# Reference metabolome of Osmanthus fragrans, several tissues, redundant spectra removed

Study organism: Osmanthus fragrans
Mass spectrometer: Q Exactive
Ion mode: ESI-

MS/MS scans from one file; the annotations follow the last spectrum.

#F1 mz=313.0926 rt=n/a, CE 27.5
**Dominant** 151.0399 [C8H7O3-], 150.0321 [C8H6O3-•], 123.0451 [C7H7O2-]
**Intermediate** 313.0924 [C14H17O8- (precursor)], 152.0435
**Minor** 149.0245 [C8H5O3-], 59.0137, 153.0556, 71.0137, 107.0503, 122.0374, 89.0241, 87.0088
#F2 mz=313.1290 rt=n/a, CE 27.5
**Dominant** 165.0918 [C10H13O2-]
**Intermediate** 73.0293 [C3H5O2-], 71.0137 [C3H3O2-], 81.0709 [C6H9-], 166.0953
**Minor** 59.0138 [C2H3O2-], 103.0400, 101.0244, 121.1021, 87.0085, 313.1301 [C15H21O7- (precursor)], 89.0243
#F3 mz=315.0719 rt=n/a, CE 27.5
**Dominant** 153.0556 [C8H9O3-], 123.0452 [C7H7O2-], 108.0217 [C6H4O2-•], 315.0721 [C13H15O9- (precursor)], 152.0114 [C7H4O4-•], 153.0195 [C7H5O4-], 109.0296 [C6H5O2-]
**Intermediate** 135.0452 [C8H7O2-], 59.0137 [C2H3O2-], 71.0137 [C3H3O2-], 89.0243 [C3H5O3-]
**Minor** 154.0589, 113.0242, 101.0242, 85.0294, 119.0349, 124.0485, 134.0374

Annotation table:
F1 (313.0926): Likely formula C14H18O8 ([M-H]-, ion C14H17O8-). Class: Organooxygen compounds.
F2 (313.1290): The ion is C15H21O7-. Estimated probability 0.94.
F3 (315.0719): Formula C13H16O9 ([M-H]-), rings plus double bonds: 6. No structure assigned.
